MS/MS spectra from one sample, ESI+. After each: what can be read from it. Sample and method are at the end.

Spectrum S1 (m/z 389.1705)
> [128.107,0.29] (C7H14NO+)
> [210.091,0.13] (C14H12NO+)
> [227.118,0.22] (C14H15N2O+)
> [228.102,0.15] (C14H14NO2+)
> [245.128,1.00] (C14H17N2O2+)
> [252.134,0.28] (C14H20O4+•)
> [255.113,0.59] (C15H15N2O2+)
> [257.128,0.20] (C15H17N2O2+)
> [293.113,0.28] (C14H17N2O5+)
> [307.144,0.15] (C19H19N2O2+)
> [335.139,0.14] (C20H19N2O3+)
> [343.165,0.33] (C19H23N2O4+)
> [353.149,0.67] (C20H21N2O4+)
> [389.171,0.70] (C20H25N2O6+ precursor)
Ion formula C20H25N2O6+; adduct and structure open. (p = 0.99). tR 157 s.

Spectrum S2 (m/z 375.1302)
> [115.039,0.12] (C5H7O3+)
> [199.054,0.06]
> [215.139,0.05]
> [222.070,0.05]
> [227.049,0.05]
> [243.088,1.00] (C12H11N4O2+)
> [244.091,0.06]
> [285.098,0.32] (C14H13N4O3+)
> [301.101,0.22]
> [329.096,0.05]
> [339.109,0.21] (C17H15N4O4+)
> [357.119,0.65] (C17H17N4O5+)
> [358.123,0.09]
> [375.130,0.97] (C17H19N4O6+ precursor)
Likely formula C17H18N4O6 ([M+H]+, ion C17H19N4O6+). Class: Pteridines and derivatives. (p = 0.98). tR 146 s.
Candidates for C17H18N4O6 [M+H]+, with the chance of each: Vitamin B2 aldehyde, Cc1cc2nc3c(=O)[nH]c(=O)nc-3n(CC(O)C(O)C(O)C=O)c2cc1C, p=0.20; Cc1cc2nc3c(=O)[nH]c(=O)nc-3n(CC3OC(O)C(O)C3O)c2cc1C, p=0.06; none of these, p=0.74

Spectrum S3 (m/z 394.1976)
> [120.081,0.11] (C8H10N+)
> [166.086,0.15] (C9H12NO2+)
> [183.113,0.05] (C9H15N2O2+)
> [201.123,1.00] (C9H17N2O3+)
> [202.127,0.05]
> [229.118,0.09] (C10H17N2O4+)
Likely formula C19H27N3O6 ([M+H]+, ion C19H28N3O6+). Class: Polypeptides. (p = 0.99). tR 184 s.

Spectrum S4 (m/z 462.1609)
> [109.028,0.06] (C6H5O2+)
> [120.044,1.00] (C7H6NO+)
> [127.039,0.19] (C6H7O3+)
> [129.102,0.05]
> [138.055,0.88] (C7H8NO2+)
> [145.050,0.18] (C6H9O4+)
> [162.055,0.20] (C9H8NO2+)
> [180.065,0.21] (C9H10NO3+)
> [198.055,0.18] (C12H8NO2+)
> [204.066,0.04] (C11H10NO3+)
> [216.066,0.26] (C12H10NO3+)
> [246.076,0.08] (C13H12NO4+)
> [264.087,0.31] (C13H14NO5+)
> [282.097,0.05] (C13H16NO6+)
Ion formula C19H28NO12+; adduct and structure open. Class: Benzene and substituted derivatives. (p = 1.00). tR 120 s.

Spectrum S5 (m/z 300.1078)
> [109.028,0.05] (C6H5O2+)
> [120.044,1.00] (C7H6NO+)
> [127.039,0.13] (C6H7O3+)
> [138.055,0.76] (C7H8NO2+)
> [162.055,0.12] (C9H8NO2+)
> [180.065,0.08] (C9H10NO3+)
> [198.055,0.26] (C12H8NO2+)
> [211.108,0.08]
> [216.066,0.08] (C12H10NO3+)
> [228.065,0.07] (C13H10NO3+)
> [246.076,0.09] (C13H12NO4+)
> [259.115,0.17]
> [264.087,0.23] (C13H14NO5+)
> [283.108,0.13]
Likely formula C13H17NO7 ([M+H]+, ion C13H18NO7+). (p = 1.00). tR 113 s.
Candidates for C13H17NO7 [M+H]+, with the chance of each: O=C(O)c1ccccc1NC1OC(CO)C(O)C(O)C1O, p=0.11; anthraniloyl-O-glucose, Nc1ccccc1C(=O)OC1OC(CO)C(O)C(O)C1O, p=0.06; none of these, p=0.83

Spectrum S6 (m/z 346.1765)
> [113.107,0.09] (C6H13N2+)
> [128.071,0.10] (C6H10NO2+)
> [142.086,0.05] (C7H12NO2+)
> [155.118,0.34] (C8H15N2O+)
> [183.113,0.07] (C9H15N2O2+)
> [187.108,0.13] (C8H15N2O3+)
> [201.123,1.00] (C9H17N2O3+)
> [211.108,0.12] (C10H15N2O3+)
> [229.097,0.06] (C13H13N2O2+)
> [241.133,0.07] (C15H17N2O+)
> [286.155,0.07] (C16H20N3O2+)
> [328.165,0.53] (C18H22N3O3+)
> [329.169,0.06]
> [346.176,0.61] (C18H24N3O4+ precursor)
Likely formula C18H23N3O4 ([M+H]+, ion C18H24N3O4+). Class: Carboxylic acids and derivatives. (p = 0.93). tR 125 s.

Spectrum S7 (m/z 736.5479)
> [109.101,0.05] (C8H13+)
> [111.117,0.03]
> [123.117,0.04]
> [329.268,0.04]
> [341.305,0.11] (C21H41O3+)
> [594.512,0.03]
> [595.529,1.00] (C37H71O5+)
> [596.533,0.27]
Ion formula C39H79NO9P+; adduct and structure open. Class: Glycerophospholipids. (p = 0.95). tR 486 s.

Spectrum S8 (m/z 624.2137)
> [120.044,0.89] (C7H6NO+)
> [127.039,0.31] (C6H7O3+)
> [138.055,1.00] (C7H8NO2+)
> [145.050,0.44] (C6H9O4+)
> [162.055,0.22] (C9H8NO2+)
> [163.060,0.08]
> [180.066,0.30] (C9H10NO3+)
> [198.055,0.14] (C12H8NO2+)
> [204.066,0.06] (C11H10NO3+)
> [216.066,0.25] (C12H10NO3+)
> [246.076,0.12] (C13H12NO4+)
> [264.087,0.50] (C13H14NO5+)
> [282.097,0.14] (C13H16NO6+)
> [327.120,0.10]
Ion formula C25H38NO17+; adduct and structure open. Class: Benzene and substituted derivatives. (p = 0.99). tR 112 s.

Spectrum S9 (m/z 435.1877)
> [120.081,0.09] (C8H10N+)
> [127.087,0.13] (C6H11N2O+)
> [129.102,0.08] (C6H13N2O+)
> [136.076,0.60] (C8H10NO+)
> [155.082,0.07] (C7H11N2O2+)
> [165.055,0.28] (C9H9O3+)
> [182.081,0.68] (C9H12NO3+)
> [193.047,0.34] (C8H7N3O3+•)
> [193.097,0.23] (C10H13N2O2+)
> [197.092,1.00] (C9H13N2O3+)
> [239.103,0.31] (C11H15N2O4+)
> [254.114,0.17] (C11H16N3O4+)
> [270.108,0.08] (C11H16N3O5+)
> [417.177,0.09] (C20H25N4O6+)
Likely formula C20H26N4O7 ([M+H]+, ion C20H27N4O7+). (p = 0.97). tR 128 s.

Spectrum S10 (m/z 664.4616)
> [121.065,0.16] (C8H9O+)
> [123.080,0.11] (C8H11O+)
> [131.070,0.11] (C6H11O3+)
> [133.086,1.00] (C6H13O3+)
> [147.080,0.08] (C10H11O+)
> [165.091,0.20] (C10H13O2+)
> [175.097,0.07] (C8H15O4+)
> [177.112,0.30] (C8H17O4+)
> [193.122,0.07] (C12H17O2+)
> [209.117,0.10] (C12H17O3+)
> [233.190,0.30] (C16H25O+)
> [259.205,0.07] (C18H27O+)
> [277.216,0.63] (C18H29O2+)
> [321.243,0.09] (C20H33O3+)
Likely formula C34H62O11 ([M+NH4]+, ion C34H66NO11+). (p = 0.96). tR 443 s.
Candidates for C34H62O11 [M+NH4]+, with the chance of each: Oxtoxynol-10, CC(C)(C)CC(C)(C)c1ccc(OCCOCCOCCOCCOCCOCCOCCOCCOCCOCCO)cc1, p=0.47; CCCCCCCCc1ccc(OCCOCCOCCOCCOCCOCCOCCOCCOCCOCCO)cc1, p=0.09; CCCCCC(C)(C)c1ccc(OCCOCCOCCOCCOCCOCCOCCOCCOCCOCCO)cc1, p=0.03; none of these, p=0.41

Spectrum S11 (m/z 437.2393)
> [116.071,0.26] (C5H10NO2+)
> [120.081,0.04]
> [129.102,0.06] (C6H13N2O+)
> [181.097,0.17] (C9H13N2O2+)
> [183.149,0.04] (C10H19N2O+)
> [209.092,0.16] (C10H13N2O3+)
> [229.155,1.00] (C11H21N2O3+)
> [230.158,0.08]
> [244.118,0.04] (C11H18NO5+)
Likely formula C21H32N4O6 ([M+H]+, ion C21H33N4O6+). Class: Polypeptides. (p = 0.97). tR 165 s.

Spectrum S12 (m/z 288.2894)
> [101.060,0.01] (C5H9O2+)
> [106.086,0.13]
> [111.080,0.01] (C7H11O+)
> [113.060,0.01]
> [115.075,0.01] (C6H11O2+)
> [116.107,0.01]
> [119.085,0.01]
> [123.080,0.01]
> [137.096,0.01]
> [179.107,0.01]
> [183.102,0.01]
> [235.169,0.01]
> [242.154,0.01]
> [288.290,1.00] (C17H38NO2+ precursor)
Ion formula C17H38NO2+; adduct and structure open. (p = 0.99). tR 340 s.

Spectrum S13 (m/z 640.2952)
> [185.165,0.31] (C10H21N2O+)
> [199.071,0.04] (C8H11N2O4+)
> [201.123,0.15] (C9H17N2O3+)
> [213.160,0.28] (C11H21N2O2+)
> [229.119,0.05] (C10H17N2O4+)
> [266.150,0.20] (C13H20N3O3+)
> [294.144,0.05] (C14H20N3O4+)
> [312.155,1.00]
> [313.158,0.07]
> [330.166,0.17]
> [411.224,0.07]
> [428.143,0.09] (C14H27N3O10P+)
> [429.234,0.08]
> [542.318,0.07] (C25H44N5O8+)
Likely formula C25H46N5O12P ([M+H]+, ion C25H47N5O12P+). (p = 0.96). tR 154 s.

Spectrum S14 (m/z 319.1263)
> [174.091,0.17] (C11H12NO+)
> [175.123,0.10] (C11H15N2+)
> [212.143,0.13]
> [215.116,0.04] (C11H16N2NaO+)
> [221.092,0.06] (C11H13N2O3+)
> [222.128,0.06]
> [231.110,0.12] (C11H16N2NaO2+)
> [232.094,0.06] (C11H15NNaO3+)
> [237.123,0.06] (C12H17N2O3+)
> [240.138,0.32]
> [257.126,0.09] (C13H18N2NaO2+)
> [301.116,0.53] (C14H18N2NaO4+)
> [302.120,0.05]
> [319.127,1.00] (C14H20N2NaO5+ precursor)
Likely formula C14H20N2O5 ([M+Na]+, ion C14H20N2NaO5+). (p = 0.96). tR 137 s.
Candidates for C14H20N2O5 [M+Na]+, with the chance of each: CC(=O)NC(CCCCn1c(C=O)ccc1CO)C(=O)O (in silico), p=0.09; CC=CC1CC(C(=O)O)N2C(=O)CC(O)C(NC(C)=O)C12, p=0.04; none of these, p=0.87

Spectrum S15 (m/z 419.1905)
> [110.071,0.03] (C5H8N3+)
> [116.071,0.03] (C5H10NO2+)
> [120.081,0.05] (C8H10N+)
> [129.102,0.03] (C6H13N2O+)
> [159.092,0.03] (C10H11N2+)
> [166.086,0.04] (C9H12NO2+)
> [188.070,0.03] (C11H10NO2+)
> [205.097,0.03] (C11H13N2O2+)
> [274.119,0.03] (C14H16N3O3+)
> [288.095,0.02]
> [306.106,0.55] (C12H17N3NaO5+)
> [307.109,0.03]
> [320.124,0.13] (C15H18N3O5+)
> [419.190,1.00] (C18H28N4NaO6+ precursor)
Likely formula C18H28N4O6 ([M+Na]+, ion C18H28N4NaO6+). (p = 0.95). tR 139 s.

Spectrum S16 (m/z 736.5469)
> [109.101,0.04] (C8H13+)
> [111.116,0.04] (C8H15+)
> [123.117,0.04]
> [167.980,0.05]
> [226.951,0.08]
> [329.269,0.04] (C19H37O4+)
> [341.305,0.11] (C21H41O3+)
> [594.516,0.04]
> [594.554,0.06]
> [595.529,1.00] (C37H71O5+)
> [596.533,0.26]
Ion formula C39H79NO9P+; adduct and structure open. Class: Glycerophospholipids. (p = 0.95). tR 646 s.

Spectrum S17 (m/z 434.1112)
> [129.102,0.22] (C6H13N2O+)
> [130.065,0.19] (C9H8N+)
> [136.076,0.19] (C8H10NO+)
> [159.092,0.11] (C10H11N2+)
> [163.087,0.38] (C9H11N2O+)
> [188.071,0.47] (C11H10NO2+)
> [205.097,0.23] (C11H13N2O2+)
> [207.076,1.00] (C10H11N2O3+)
> [263.118,0.98] (C17H15N2O+)
> [275.118,0.46] (C18H15N2O+)
> [292.144,0.61] (C18H18N3O+)
> [305.053,0.19] (C10H14N2O7P+)
> [361.095,0.71] (C17H18N2O5P+)
> [416.214,0.39]
Likely formula C19H20N3O7P ([M+H]+, ion C19H21N3O7P+). (p = 0.95). tR 120 s.
Candidates for C19H20N3O7P [M+H]+, with the chance of each: Cc1ncc(COP(=O)(O)O)c(C2NC(C(=O)O)Cc3c2[nH]c2ccccc32)c1O, p=0.32; Cc1ncc(COP(=O)(O)O)c(C=NC(Cc2c[nH]c3ccccc23)C(=O)O)c1O, p=0.15; none of these, p=0.53

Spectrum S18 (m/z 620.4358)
> [121.065,0.18] (C8H9O+)
> [123.080,0.11] (C8H11O+)
> [131.070,0.12] (C6H11O3+)
> [133.086,1.00] (C6H13O3+)
> [147.080,0.08] (C10H11O+)
> [165.091,0.23] (C10H13O2+)
> [177.112,0.25] (C8H17O4+)
> [209.117,0.11] (C12H17O3+)
> [221.138,0.06] (C10H21O5+)
> [233.190,0.32] (C16H25O+)
> [277.216,0.71] (C18H29O2+)
> [278.220,0.08]
> [321.242,0.11] (C20H33O3+)
> [491.285,0.06] (C24H43O10+)
Likely formula C32H58O10 ([M+NH4]+, ion C32H62NO10+). (p = 0.99). tR 444 s.
Candidates for C32H58O10 [M+NH4]+, with the chance of each: Igepal CA, CC(C)(C)CC(C)(C)c1ccc(OCCOCCOCCOCCOCCOCCOCCOCCOCCO)cc1, p=0.44; CCCCCCCCc1ccc(OCCOCCOCCOCCOCCOCCOCCOCCOCCO)cc1, p=0.14; none of these, p=0.42

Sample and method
Organism: Streptomyces sp.
Acquired on: Q Exactive
Material: culture extract
Time: 14 days
Extract: methanol
Method: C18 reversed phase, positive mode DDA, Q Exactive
Medium: ISP-2 agar
Title: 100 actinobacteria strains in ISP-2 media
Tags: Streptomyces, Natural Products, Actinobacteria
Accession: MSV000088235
